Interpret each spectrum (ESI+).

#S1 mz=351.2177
67.0545[23%] "C5H7+",
71.0858[27%] "C5H11+",
91.0542[29%] "C7H7+",
105.0699[28%] "C8H9+",
107.0490[64%] "C7H7O+",
117.0700[23%] "C9H9+",
119.0856[47%] "C9H11+",
133.1013[33%] "C10H13+",
143.0856[25%] "C11H11+",
147.0806[40%] "C10H11O+",
149.0980[23%],
161.0960[100%] "C11H13O+",
189.0912[31%] "C12H13O2+",
315.1948[25%] "C20H27O3+"
Annotation: The ion is C20H31O5+. (p = 1.00). Elutes at 3.1 min.

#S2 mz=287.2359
57.0708[9%] "C4H9+",
69.0706[3%] "C5H9+",
71.0864[11%] "C5H11+",
85.1018[4%] "C6H13+",
105.0701[27%] "C8H9+",
117.0712[4%],
129.0712[3%],
131.0873[7%],
145.1031[4%],
147.0806[18%] "C10H11O+",
147.1184[3%],
157.1031[8%],
269.2305[10%],
287.2364[100%] "C20H31O+ precursor"
Annotation: The ion is C20H31O+. (p = 1.00). Elutes at 4.3 min.
Candidates for C20H32O2 [M+H-H2O]+, with the chance of each: 4-(4-decylphenyl)butanoic acid, CCCCCCCCCCc1ccc(CCCC(=O)O)cc1: 11%; none of these: 89%

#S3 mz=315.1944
57.0703[6%],
71.0857[5%],
81.0700[4%],
95.0855[6%],
187.1118[100%] "C13H15O+",
188.1152[17%],
199.1117[8%] "C14H15O+",
213.1272[4%] "C15H17O+",
227.1429[6%] "C16H19O+",
240.0987[4%],
256.0026[9%],
269.1891[8%] "C19H25O+",
312.0278[5%],
315.1948[55%] "C20H27O3+ precursor"
Annotation: Level 3: C20H26O3 | [M+H]+ | 1,4a-dimethyl-9-oxo-7-propan-2-yl-3,4,10,10a-tetrahydro-2H-phenanthrene-1-carboxylic acid or isomer | CC(C)c1ccc2c(c1)C(=O)CC1C(C)(C(=O)O)CCCC21C. Compound class: Lipids and lipid-like molecules / Prenol lipids. Elutes at 3.6 min.

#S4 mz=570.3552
60.0811[6%] "C3H10N+",
86.0964[22%] "C5H12N+",
88.0393[6%] "C3H6NO2+",
104.1069[86%] "C5H14NO+",
105.1103[5%],
106.0498[4%],
124.9998[8%] "C2H6O4P+",
184.0734[100%] "C5H15NO4P+",
185.0770[6%],
570.3546[6%] "C30H53NO7P+ precursor"
Annotation: Likely formula C30H52NO7P ([M+H]+, ion C30H53NO7P+). Class: Glycerophospholipids. (p = 0.98). Elutes at 3.6 min.

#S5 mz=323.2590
55.0551[4%] "C4H7+",
69.0708[10%] "C5H9+",
71.0863[7%] "C5H11+",
81.0708[13%] "C6H9+",
83.0865[8%] "C6H11+",
87.0442[24%] "C4H7O2+",
95.0856[15%] "C7H11+",
97.1022[8%] "C7H13+",
107.0869[9%],
109.1026[8%],
121.1023[4%] "C9H13+",
305.2466[17%] "C20H33O2+",
306.2527[4%],
323.2578[100%] "C20H35O3+ precursor"
Annotation: The ion is C20H35O3+. Class: Hydroxy acids and derivatives. (p = 1.00). Elutes at 5.3 min.

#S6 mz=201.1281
79.0552[9%] "C6H7+",
91.0542[15%] "C7H7+",
105.0700[13%] "C8H9+",
114.0554[10%],
117.0703[16%] "C9H9+",
119.0859[13%] "C9H11+",
131.0857[50%] "C10H11+",
131.9745[18%],
145.1013[38%] "C11H13+",
156.0640[14%],
157.1013[65%] "C12H13+",
158.1066[9%],
183.1171[20%] "C14H15+",
201.1277[100%] "C14H17O+ precursor"
Annotation: The ion is C14H17O+. (p = 0.91). Elutes at 4.0 min.

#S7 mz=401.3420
57.0703[4%] "C4H9+",
69.0702[6%] "C5H9+",
81.0700[17%] "C6H9+",
83.0855[5%] "C6H11+",
95.0855[17%] "C7H11+",
107.0855[5%] "C8H11+",
109.1013[9%] "C8H13+",
157.1013[5%] "C12H13+",
159.1170[6%] "C12H15+",
175.1119[10%] "C12H15O+",
184.0735[6%],
365.3206[7%] "C27H41+",
383.3307[11%] "C27H43O+",
401.3417[100%] "C27H45O2+ precursor"
Annotation: 7-Oxocholesterol, C27H44O2, [M+H]+, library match (level 2). SMILES CC(C)CCCC(C)C1CCC2C3C(=O)C=C4CC(O)CCC4(C)C3CCC12C. Class: Lipids and lipid-like molecules > Steroids and steroid derivatives. Elutes at 6.2 min.

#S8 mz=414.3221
60.0812[12%] "C3H10N+",
69.0705[3%],
81.0702[4%] "C6H9+",
83.0863[4%],
85.0284[100%] "C4H5O2+",
86.0326[3%],
95.0864[8%] "C7H11+",
119.0857[35%] "C9H11+",
145.0515[7%],
414.3210[57%] "C23H44NO5+ precursor"
Annotation: Lipid: CAR 16:1;O (C23H43NO5, [M+H]+). The places of the oxygens and of any double bond are not determined. Elutes at 3.1 min.

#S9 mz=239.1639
123.0805[6%] "C8H11O+",
161.1325[4%],
179.1431[100%] "C12H19O+",
180.1465[17%],
193.1589[9%] "C13H21O+",
221.1537[3%],
239.1639[32%] "C14H23O3+ precursor"
Annotation: The ion is C14H23O3+. (p = 1.00). Elutes at 3.8 min.

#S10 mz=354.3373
55.0547[32%] "C4H7+",
57.0704[47%] "C4H9+",
67.0545[34%] "C5H7+",
69.0702[89%] "C5H9+",
71.0858[40%] "C5H11+",
81.0700[71%] "C6H9+",
83.0857[100%] "C6H11+",
95.0855[87%] "C7H11+",
97.1012[99%] "C7H13+",
109.1012[54%] "C8H13+",
111.1169[54%] "C8H15+",
123.1170[39%] "C9H15+",
308.8993[43%],
319.2993[47%] "C22H39O+"
Annotation: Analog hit: FA 22:1 amide | [M+H]+ | delta +15.9949 | +O. (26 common, 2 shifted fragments) That gives C22H43NO2 ([M+H]+). The scaffold is a hypothesis. Elutes at 5.3 min.

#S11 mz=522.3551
60.0818[4%] "C3H10N+",
86.0975[16%] "C5H12N+",
104.1084[68%],
125.0017[5%],
184.0513[3%],
184.0768[100%] "C12H10NO+",
185.0803[5%],
522.3554[6%] "C26H53NO7P+ precursor"
Annotation: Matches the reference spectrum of LPC 18:1: C26H52NO7P, ion [M+H]+. Class: lysophosphatidylcholine. Elutes at 5.5 min.

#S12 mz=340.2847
55.0550[4%] "C4H7+",
60.0448[26%] "C2H6NO+",
69.0707[9%] "C5H9+",
81.0706[10%] "C6H9+",
83.0864[10%] "C6H11+",
95.0863[5%] "C7H11+",
97.1024[11%] "C7H13+",
107.0863[5%] "C8H11+",
142.1609[10%],
263.2398[5%],
280.2677[12%],
298.2731[19%] "C18H36NO2+",
299.2815[8%],
340.2850[100%] "C20H38NO3+ precursor"
Annotation: The ion is C20H38NO3+. (p = 1.00). Elutes at 4.6 min.

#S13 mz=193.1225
58.0656[23%],
79.0544[26%] "C6H7+",
91.0542[34%] "C7H7+",
93.0699[64%] "C7H9+",
105.0700[32%] "C8H9+",
107.9599[49%],
109.9587[44%],
119.0857[36%] "C9H11+",
131.0857[23%] "C10H11+",
133.1014[100%] "C10H13+",
135.0443[67%] "C8H7O2+",
147.1170[30%] "C11H15+",
175.1118[27%] "C12H15O+",
193.1226[18%] "C12H17O2+ precursor"
Annotation: The ion is C12H17O2+. (p = 0.99). Elutes at 4.0 min.

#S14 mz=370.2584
67.0546[47%] "C5H7+",
69.0701[34%] "C5H9+",
79.0543[43%] "C6H7+",
81.0708[66%] "C6H9+",
91.0551[47%] "C7H7+",
93.0698[68%] "C7H9+",
95.0855[100%] "C7H11+",
105.0699[46%] "C8H9+",
107.0855[35%] "C8H11+",
109.1025[35%],
117.0699[44%] "C9H9+",
119.0871[43%],
121.1012[39%] "C9H13+",
131.0874[41%]
Annotation: Likely formula C20H32O5 ([M+NH4]+, ion C20H36NO5+). (p = 0.94). Elutes at 3.0 min.
Candidates for C20H32O5 [M+NH4]+, with the chance of each: PGI2, CCCCCC(O)C=CC1C(O)CC2OC(=CCCCC(=O)O)CC21: 11%; Thromboxane A2, CCCCCC(O)C=CC1OC2CC(O2)C1CC=CCCCC(=O)O: 7%; none of these: 82%

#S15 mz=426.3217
107.0867[4%] "C8H11+",
145.1030[4%],
147.1186[3%],
159.1171[5%] "C12H15+",
209.1358[3%],
213.1643[6%] "C16H21+",
227.1463[3%],
245.1533[6%],
319.2470[4%] "C17H35O5+",
337.2525[5%] "C24H33O+",
355.2631[100%] "C24H35O2+",
356.2668[31%],
373.2737[33%] "C24H37O3+",
374.2774[12%]
Annotation: [M+NH4]+, C24H40O5, CC(CCC(=O)O)C1CCC2C3C(O)CC4CC(O)CCC4(C)C3CC(O)C12C, cholic acid [level 2]. Compound class: Lipids and lipid-like molecules / Steroids and steroid derivatives. Elutes at 2.8 min.

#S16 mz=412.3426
60.0812[14%] "C3H10N+",
85.0285[100%] "C4H5O2+",
86.0326[5%],
412.3418[44%] "C24H46NO4+ precursor"
Annotation: The ion is C24H46NO4+. (p = 1.00). Elutes at 3.7 min.

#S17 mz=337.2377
57.0707[30%] "C4H9+",
67.0551[38%] "C5H7+",
69.0708[60%] "C5H9+",
81.0701[100%] "C6H9+",
91.0553[38%] "C7H7+",
93.0700[53%] "C7H9+",
95.0865[52%] "C7H11+",
105.0712[37%] "C8H9+",
107.0865[31%] "C8H11+",
117.0712[38%],
119.0857[44%] "C9H11+",
121.0664[37%],
131.0874[40%],
301.2158[54%] "C20H29O2+"
Annotation: Likely formula C20H32O4 ([M+H]+, ion C20H33O4+). (p = 0.72). Elutes at 3.5 min.
Candidates for C20H32O4 [M+H]+, with the chance of each: PGB1, CCCCCC(O)C=CC1=C(CCCCCCC(=O)O)C(=O)CC1: 8%; none of these: 92%

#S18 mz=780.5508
57.0704[5%] "C4H9+",
67.0546[6%] "C5H7+",
69.0702[4%] "C5H9+",
71.0858[4%] "C5H11+",
81.0700[8%] "C6H9+",
83.0857[5%] "C6H11+",
86.0965[47%] "C5H12N+",
95.0855[9%] "C7H11+",
109.1012[5%] "C8H13+",
146.9819[100%] "C2H5NaO4P+",
184.0736[43%],
597.4851[11%],
598.4879[5%],
599.4996[5%]
Annotation: Likely formula C42H80NO8P ([M+Na]+, ion C42H80NNaO8P+). (p = 0.95). Elutes at 4.6 min.

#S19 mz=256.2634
57.0704[6%] "C4H9+",
69.0701[2%] "C5H9+",
71.0858[4%] "C5H11+",
74.0604[2%] "C3H8NO+",
81.0707[1%] "C6H9+",
83.0856[2%] "C6H11+",
85.1020[2%] "C6H13+",
88.0757[13%] "C4H10NO+",
95.0855[2%] "C7H11+",
97.1013[1%] "C7H13+",
102.0914[7%] "C5H12NO+",
116.1072[2%] "C6H14NO+",
190.0013[2%],
256.2633[100%] "C16H34NO+ precursor"
Annotation: Putatively Palmitamide (C16H33NO, [M+H]+): CCCCCCCCCCCCCCCC(N)=O The spectrum does not place double bonds or branches. Compound class: Lipids and lipid-like molecules / Fatty Acyls. Elutes at 5.0 min.

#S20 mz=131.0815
59.0608[13%] "C2H7N2+",
70.0654[16%] "C4H8N+",
72.0810[100%] "C4H10N+",
85.0761[29%] "C4H9N2+",
86.0965[86%],
87.0041[55%],
87.0917[20%] "C4H11N2+",
88.0043[19%],
89.0710[19%] "C3H9N2O+",
97.0096[15%],
113.0710[16%] "C5H9N2O+",
113.9639[22%],
115.0867[14%],
131.0834[14%]
Annotation: Likely formula C5H10N2O2 ([M+H]+, ion C5H11N2O2+). (p = 0.94). Elutes at 2.9 min.

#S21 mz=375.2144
67.0552[1%] "C5H7+",
79.0548[2%] "C6H7+",
81.0704[2%] "C6H9+",
91.0550[2%] "C7H7+",
105.0711[2%] "C8H9+",
107.0870[1%],
109.1022[2%] "C8H13+",
133.1019[1%] "C10H13+",
143.0867[2%] "C11H11+",
179.1078[1%] "C11H15O2+",
195.0647[1%] "C10H11O4+",
235.0937[10%] "C11H16NaO4+",
357.2074[2%],
375.2140[100%] "C20H32NaO5+ precursor"
Annotation: Likely formula C20H32O5 ([M+Na]+, ion C20H32NaO5+). (p = 0.91). Elutes at 3.1 min.

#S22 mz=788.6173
86.0965[14%] "C5H12N+",
124.9999[5%] "C2H6O4P+",
184.0735[100%] "C5H15NO4P+",
185.0771[10%]
Annotation: Lipid: PC 36:1 (C44H86NO8P, [M+H]+). Elutes at 4.9 min.

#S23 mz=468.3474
57.0340[13%] "C3H5O+",
57.0703[29%] "C4H9+",
60.0813[12%] "C3H10N+",
62.0605[100%] "C2H8NO+",
71.0858[26%] "C5H11+",
75.0443[57%] "C3H7O2+",
83.0857[14%] "C6H11+",
85.0285[22%] "C4H5O2+",
85.1014[25%] "C6H13+",
97.1012[12%] "C7H13+",
98.9842[28%] "H4O4P+",
155.0106[12%] "C3H8O5P+",
327.3253[10%] "C21H43O2+",
425.3031[21%] "C21H46O6P+"
Annotation: The ion is C23H51NO6P+. Class: Glycerophospholipids. (p = 1.00). Elutes at 4.3 min.

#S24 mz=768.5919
86.0965[16%] "C5H12N+",
125.0000[5%] "C2H6O4P+",
146.9819[10%],
184.0736[100%] "C5H15NO4P+",
185.0770[5%]
Annotation: The ion is C44H83NO7P+. (p = 0.96). Elutes at 4.2 min.

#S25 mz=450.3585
60.0812[23%] "C3H10N+",
67.0545[7%] "C5H7+",
69.0701[8%] "C5H9+",
81.0700[13%] "C6H9+",
83.0859[6%] "C6H11+",
85.0285[100%] "C4H5O2+",
95.0856[10%] "C7H11+",
109.1025[5%] "C8H13+",
121.1027[5%],
157.0494[6%] "C7H9O4+",
280.2996[41%] "C19H38N+",
298.3096[21%] "C19H40NO+",
434.3033[8%],
450.3582[54%] "C27H48NO4+ precursor"
Annotation: The ion is C27H48NO4+. Class: Fatty Acyls. (p = 1.00). Elutes at 4.0 min.

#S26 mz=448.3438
60.0812[27%] "C3H10N+",
67.0545[12%] "C5H7+",
69.0702[7%] "C5H9+",
79.0544[7%] "C6H7+",
81.0700[15%] "C6H9+",
85.0285[100%] "C4H5O2+",
93.0699[12%] "C7H9+",
95.0855[14%] "C7H11+",
107.0855[8%] "C8H11+",
109.1013[6%] "C8H13+",
121.1013[8%] "C9H13+",
133.1013[5%] "C10H13+",
144.1020[7%] "C7H14NO2+",
448.3423[65%] "C27H46NO4+ precursor"
Annotation: Lipid CAR 20:4 (C27H45NO4, [M+H]+), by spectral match. The chain is known only by its carbons and double bonds. Belongs to acylcarnitine. Elutes at 3.7 min.

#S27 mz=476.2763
62.0604[56%] "C2H8NO+",
67.0550[20%] "C5H7+",
69.0707[11%] "C5H9+",
81.0707[21%] "C6H9+",
86.0972[13%] "C5H12N+",
93.0699[25%] "C7H9+",
95.0865[21%] "C7H11+",
104.1070[32%] "C5H14NO+",
109.1022[12%] "C8H13+",
121.1024[12%] "C9H13+",
140.0702[14%] "C7H10NO2+",
335.2575[100%] "C21H35O3+",
336.2614[26%],
417.2426[12%] "C21H38O6P+"
Annotation: The ion is C23H43NO7P+. (p = 1.00). Elutes at 3.2 min.

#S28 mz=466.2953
60.0817[4%] "C3H10N+",
62.0604[8%] "C2H8NO+",
86.0965[13%] "C5H12N+",
95.0864[3%],
104.1070[100%] "C5H14NO+",
121.1026[3%],
124.9999[7%] "C2H6O4P+",
155.0124[4%],
184.0734[24%] "C5H15NO4P+",
294.2834[3%],
325.2732[35%] "C20H37O3+",
326.2777[7%]
Annotation: The ion is C22H45NO7P+. Class: Glycerophospholipids. (p = 1.00). Elutes at 3.5 min.

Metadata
Organism or sample type: Mus musculus
Mass spectrometer: Q-Exactive
Preparation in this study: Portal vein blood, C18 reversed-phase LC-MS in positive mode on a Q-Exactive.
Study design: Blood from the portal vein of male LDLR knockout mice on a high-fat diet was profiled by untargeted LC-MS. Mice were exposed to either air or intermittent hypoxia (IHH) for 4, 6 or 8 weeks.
This injection: method: C18 reversed-phase, positive mode, Q-Exactive; latitude and longitude as deposited: 32.84 N, 117.26 W; genotype: LDLR knockout; time: 6 weeks; material: portal vein blood; treatment: air (control); medium: high-fat diet
Title: Mouse Blood Metabolites
MassIVE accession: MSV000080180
